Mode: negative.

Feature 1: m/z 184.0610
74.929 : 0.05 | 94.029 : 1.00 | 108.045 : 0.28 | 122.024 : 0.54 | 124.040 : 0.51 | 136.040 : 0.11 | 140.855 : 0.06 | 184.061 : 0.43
Composition C8H10NO4-; not identified further. Retention 110 s. CE 57.
Annotated peaks: 94.029 = C5H4NO- loss of C3H6O3 | 108.045 = C6H6NO- loss of C2H4O3 | 122.024 = C6H4NO2- loss of C2H6O2 | 124.040 = C6H6NO2- loss of C2H4O2 | 136.040 = C7H6NO2- loss of CH4O2 | 184.061 = precursor

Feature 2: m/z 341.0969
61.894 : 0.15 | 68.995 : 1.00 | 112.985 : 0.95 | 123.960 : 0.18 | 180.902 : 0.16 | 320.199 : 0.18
Composition C12H16F3N2O6-; not identified further. Class: Carboxylic acids and derivatives. This ion alone may not settle the call. Retention 112 s. CE 57.
Annotated peaks: 68.995 = CF3- | 112.985 = C2F3O2-

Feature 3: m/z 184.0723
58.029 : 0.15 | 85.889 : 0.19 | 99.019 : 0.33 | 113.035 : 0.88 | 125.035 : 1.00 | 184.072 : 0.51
C7H10N3O3-; most likely C7H11N3O3 as [M-H]-. No structure assigned. Class: Carboxylic acids and derivatives. Retention 120 s. CE 57.
Annotated peaks: 58.029 = C2H4NO- | 99.019 = C3H3N2O2- loss of C4H7NO | 113.035 = C4H5N2O2- loss of C3H5NO | 125.035 = C5H5N2O2- loss of C2H5NO | 184.072 = precursor
Structure candidates for C7H11N3O3 [M-H]-, most likely first: 3-[(2S)-3,6-dioxopiperazin-2-yl]propanamide, NC(=O)CCC1NC(=O)CNC1=O (in silico), p=15% | 2-(5-methyl-3,6-dioxopiperazin-2-yl)acetamide, CC1NC(=O)C(CC(N)=O)NC1=O, p=3% | none of these, p=82%

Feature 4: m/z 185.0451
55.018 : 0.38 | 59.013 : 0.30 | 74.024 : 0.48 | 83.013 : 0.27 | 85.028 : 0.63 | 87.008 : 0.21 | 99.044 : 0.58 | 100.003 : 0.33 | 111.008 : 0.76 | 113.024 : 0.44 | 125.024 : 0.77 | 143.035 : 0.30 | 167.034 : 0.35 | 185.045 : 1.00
The ion is best explained as C8H9O5-. Retention 118 s. CE 57.
Annotated peaks: 55.018 = C3H3O- | 59.013 = C2H3O2- | 83.013 = C4H3O2- | 85.028 = C4H5O2- | 87.008 = C3H3O3- loss of C5H6O2 | 99.044 = C5H7O2- loss of C3H2O3 | 111.008 = C5H3O3- loss of C3H6O2 | 113.024 = C5H5O3- loss of C3H4O2 | 125.024 = C6H5O3- loss of C2H4O2 | 143.035 = C6H7O4- loss of C2H2O | 167.034 = C8H7O4- loss of H2O | 185.045 = precursor

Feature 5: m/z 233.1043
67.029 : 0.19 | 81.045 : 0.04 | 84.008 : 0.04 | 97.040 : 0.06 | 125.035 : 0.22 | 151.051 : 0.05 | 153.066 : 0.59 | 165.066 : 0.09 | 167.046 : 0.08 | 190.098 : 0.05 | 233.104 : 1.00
Tentative: Cyclo(his-pro) (C11H14N4O2, [M-H]-), C1CCN2C(=O)C(Cc3cnc[nH]3)NC(=O)C12, or a close isomer. Belongs to Organic acids and derivatives / Carboxylic acids and derivatives. Retention 126 s. CE 57.
Annotated peaks: 67.029 = C3H3N2- | 81.045 = C4H5N2- | 84.008 = C3H2NO2- | 97.040 = C4H5N2O- | 125.035 = C5H5N2O2- | 151.051 = C7H7N2O2- loss of C4H6N2 | 153.066 = C7H9N2O2- loss of C4H4N2 | 165.066 = C8H9N2O2- loss of C3H4N2 | 190.098 = C10H12N3O- loss of HNCO | 233.104 = precursor

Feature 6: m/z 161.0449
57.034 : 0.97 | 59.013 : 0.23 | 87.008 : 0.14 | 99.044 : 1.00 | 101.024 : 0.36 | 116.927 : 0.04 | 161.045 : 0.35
Composition C6H9O5-; not identified further. Class: Fatty Acyls. Retention 115 s. CE 57.
Annotated peaks: 57.034 = C3H5O- | 59.013 = C2H3O2- | 87.008 = C3H3O3- loss of C3H6O2 | 99.044 = C5H7O2- loss of CH2O3 | 101.024 = C4H5O3- loss of C2H4O2 | 161.045 = precursor

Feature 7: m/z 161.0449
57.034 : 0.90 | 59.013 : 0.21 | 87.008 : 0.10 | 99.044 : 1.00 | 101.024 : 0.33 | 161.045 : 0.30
Composition C6H9O5-; not identified further. Class: Fatty Acyls. Retention 110 s. CE 57.
Annotated peaks: 57.034 = C3H5O- | 59.013 = C2H3O2- | 87.008 = C3H3O3- loss of C3H6O2 | 99.044 = C5H7O2- loss of CH2O3 | 101.024 = C4H5O3- loss of C2H4O2 | 161.045 = precursor

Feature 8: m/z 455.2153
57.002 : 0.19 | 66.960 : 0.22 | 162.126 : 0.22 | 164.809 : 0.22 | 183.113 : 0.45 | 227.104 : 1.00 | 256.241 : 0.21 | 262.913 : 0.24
Composition C20H31N4O8-; not identified further. Class: Carboxylic acids and derivatives. This ion alone may not settle the call. Retention 112 s. CE 57.
Annotated peaks: 162.126 = C11H16N- | 183.113 = C9H15N2O2-

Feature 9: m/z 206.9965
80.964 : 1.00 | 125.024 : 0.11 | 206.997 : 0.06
Composition C6H7O6S-; not identified further. Retention 124 s. CE 57.
Annotated peaks: 80.964 = HO3S- | 125.024 = C6H5O3- loss of H2O3S | 206.997 = precursor

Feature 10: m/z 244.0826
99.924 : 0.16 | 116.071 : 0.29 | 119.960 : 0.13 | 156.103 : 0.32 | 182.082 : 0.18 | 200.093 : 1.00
C10H14NO6-; most likely C10H15NO6 as [M-H]-. No structure assigned. Class: Carboxylic acids and derivatives. Retention 112 s. CE 57.
Annotated peaks: 116.071 = C5H10NO2- | 156.103 = C8H14NO2- loss of C2O4 | 182.082 = C9H12NO3- loss of CH2O3 | 200.093 = C9H14NO4- loss of CO2

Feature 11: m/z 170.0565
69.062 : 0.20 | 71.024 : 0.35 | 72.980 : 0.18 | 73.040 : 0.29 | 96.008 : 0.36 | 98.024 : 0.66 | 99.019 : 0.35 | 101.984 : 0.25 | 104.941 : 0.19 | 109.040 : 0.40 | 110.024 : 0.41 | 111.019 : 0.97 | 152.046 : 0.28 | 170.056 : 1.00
Composition C6H8N3O3-; not identified further. Class: Carboxylic acids and derivatives. Retention 125 s. CE 57.
Annotated peaks: 71.024 = C2H3N2O- loss of C4H5NO2 | 73.040 = C2H5N2O- loss of C4H3NO2 | 96.008 = C4H2NO2- loss of C2H6N2O | 98.024 = C4H4NO2- loss of C2H4N2O | 99.019 = C3H3N2O2- loss of C3H5NO | 109.040 = C5H5N2O- loss of CH3NO2 | 110.024 = C5H4NO2- loss of CH4N2O | 111.019 = C4H3N2O2- loss of C2H5NO | 152.046 = C6H6N3O2- loss of H2O | 170.056 = precursor

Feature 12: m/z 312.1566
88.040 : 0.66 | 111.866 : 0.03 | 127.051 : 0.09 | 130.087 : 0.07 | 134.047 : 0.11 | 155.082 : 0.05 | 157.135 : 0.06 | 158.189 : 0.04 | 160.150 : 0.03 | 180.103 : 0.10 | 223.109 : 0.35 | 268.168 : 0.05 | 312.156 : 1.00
Composition C14H22N3O5-; not identified further. Retention 115 s. CE 57.
Annotated peaks: 88.040 = C3H6NO2- | 127.051 = C5H7N2O2- | 130.087 = C6H12NO2- | 155.082 = C7H11N2O2- | 157.135 = C8H17N2O- | 180.103 = C10H14NO2- | 223.109 = C11H15N2O3- loss of C3H7NO2 | 312.156 = precursor

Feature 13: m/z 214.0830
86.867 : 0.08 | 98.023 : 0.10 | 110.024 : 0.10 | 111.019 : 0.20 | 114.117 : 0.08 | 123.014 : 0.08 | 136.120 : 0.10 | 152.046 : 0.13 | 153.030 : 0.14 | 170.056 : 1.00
C8H12N3O4-; most likely C8H13N3O4 as [M-H]-. No structure assigned. Retention 122 s. CE 57.
Annotated peaks: 98.023 = C4H4NO2- | 110.024 = C5H4NO2- | 111.019 = C4H3N2O2- | 152.046 = C6H6N3O2- loss of C2H6O2 | 153.030 = C6H5N2O3- loss of C2H7NO | 170.056 = C6H8N3O3- loss of C2H4O

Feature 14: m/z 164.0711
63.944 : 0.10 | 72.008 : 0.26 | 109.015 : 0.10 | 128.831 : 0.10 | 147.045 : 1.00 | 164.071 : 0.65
C9H10NO2-; most likely C9H11NO2 as [M-H]-. No structure assigned. Retention 109 s. CE 57.
Annotated peaks: 72.008 = C2H2NO2- loss of C7H8 | 147.045 = C9H7O2- loss of NH3 | 164.071 = precursor
Structure candidates for C9H11NO2 [M-H]-, most likely first: Phenylalanine, NC(Cc1ccccc1)C(=O)O, p=41% | none of these, p=59%

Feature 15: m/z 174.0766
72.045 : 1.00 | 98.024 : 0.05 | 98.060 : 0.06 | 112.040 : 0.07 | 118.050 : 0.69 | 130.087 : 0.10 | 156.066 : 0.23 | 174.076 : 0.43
Composition C7H12NO4-; not identified further. Class: Carboxylic acids and derivatives. Retention 124 s. CE 57.
Annotated peaks: 72.045 = C3H6NO- | 98.024 = C4H4NO2- loss of C3H8O2 | 98.060 = C5H8NO- loss of C2H4O3 | 112.040 = C5H6NO2- loss of C2H6O2 | 118.050 = C4H8NO3- loss of C3H4O | 130.087 = C6H12NO2- loss of CO2 | 156.066 = C7H10NO3- loss of H2O | 174.076 = precursor

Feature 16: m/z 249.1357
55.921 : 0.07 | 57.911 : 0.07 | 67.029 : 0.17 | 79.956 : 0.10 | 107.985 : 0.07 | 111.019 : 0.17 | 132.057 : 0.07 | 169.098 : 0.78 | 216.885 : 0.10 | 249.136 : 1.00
C12H17N4O2-; most likely C12H18N4O2 as [M-H]-. No structure assigned. Class: Carboxylic acids and derivatives. Retention 124 s. CE 57.
Annotated peaks: 67.029 = C3H3N2- | 111.019 = C4H3N2O2- | 132.057 = C7H6N3- | 169.098 = C8H13N2O2- loss of C4H4N2 | 249.136 = precursor
Structure candidates for C12H18N4O2 [M-H]-, most likely first: Cyclo(histidyl-leucyl), CC(C)CC1NC(=O)C(Cc2cnc[nH]2)NC1=O, p=46% | 3-tert-butyl-6-(1H-imidazol-5-ylmethyl)piperazine-2,5-dione, CC(C)(C)C1NC(=O)C(Cc2cnc[nH]2)NC1=O, p=8% | 3-butyl-6-(1H-imidazol-5-ylmethyl)piperazine-2,5-dione, CCCCC1NC(=O)C(Cc2cnc[nH]2)NC1=O, p=4% | none of these, p=42%

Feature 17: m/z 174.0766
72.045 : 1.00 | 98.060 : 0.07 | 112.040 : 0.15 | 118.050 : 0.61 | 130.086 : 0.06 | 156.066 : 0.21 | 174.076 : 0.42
Composition C7H12NO4-; not identified further. Class: Carboxylic acids and derivatives. Retention 120 s. CE 57.
Annotated peaks: 72.045 = C3H6NO- | 98.060 = C5H8NO- loss of C2H4O3 | 112.040 = C5H6NO2- loss of C2H6O2 | 118.050 = C4H8NO3- loss of C3H4O | 130.086 = C6H12NO2- loss of CO2 | 156.066 = C7H10NO3- loss of H2O | 174.076 = precursor

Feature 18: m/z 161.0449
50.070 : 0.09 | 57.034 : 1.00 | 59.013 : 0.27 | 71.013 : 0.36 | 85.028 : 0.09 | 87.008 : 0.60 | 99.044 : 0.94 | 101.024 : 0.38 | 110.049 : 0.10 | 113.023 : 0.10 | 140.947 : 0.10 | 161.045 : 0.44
Composition C6H9O5-; not identified further. Retention 119 s. CE 57.
Annotated peaks: 57.034 = C3H5O- | 59.013 = C2H3O2- | 71.013 = C3H3O2- loss of C3H6O3 | 85.028 = C4H5O2- loss of C2H4O3 | 87.008 = C3H3O3- loss of C3H6O2 | 99.044 = C5H7O2- loss of CH2O3 | 101.024 = C4H5O3- loss of C2H4O2 | 113.023 = C5H5O3- loss of CH4O2 | 161.045 = precursor

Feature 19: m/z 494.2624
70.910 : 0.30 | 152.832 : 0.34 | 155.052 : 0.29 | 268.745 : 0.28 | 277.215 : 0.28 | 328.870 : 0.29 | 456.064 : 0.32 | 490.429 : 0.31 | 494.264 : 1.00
Unknown. Retention 123 s. CE 57.

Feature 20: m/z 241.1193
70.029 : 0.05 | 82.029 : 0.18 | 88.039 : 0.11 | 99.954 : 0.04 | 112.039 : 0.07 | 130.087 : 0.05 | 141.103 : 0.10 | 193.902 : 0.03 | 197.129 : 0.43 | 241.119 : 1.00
C11H17N2O4-; most likely C11H18N2O4 as [M-H]-. No structure assigned. Class: Carboxylic acids and derivatives. Retention 107 s. CE 57.
Annotated peaks: 70.029 = C3H4NO- | 82.029 = C4H4NO- | 88.039 = C3H6NO2- | 112.039 = C5H6NO2- | 130.087 = C6H12NO2- | 141.103 = C7H13N2O- | 197.129 = C10H17N2O2- loss of CO2 | 241.119 = precursor
Structure candidates for C11H18N2O4 [M-H]-, most likely first: Pyroglutamylleucine, CC(C)CC(NC(=O)C1CCC(=O)N1)C(=O)O, p=28% | PyroglutamylIsoleucine, CCC(C)C(NC(=O)C1CCC(=O)N1)C(=O)O, p=10% | none of these, p=62%

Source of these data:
MS platform: Thermo Q Exactive HF hybrid Orbitrap
Run details: run type: medium control; material: bacterial growth medium; medium: Brain Heart Infusion; treatment: Carbinoxaminemaleate; dose: 20 µM; chromatography: HILIC; ACQUITY UPLC BEH Amide (150 x 2.1mm,1.7um)
Study: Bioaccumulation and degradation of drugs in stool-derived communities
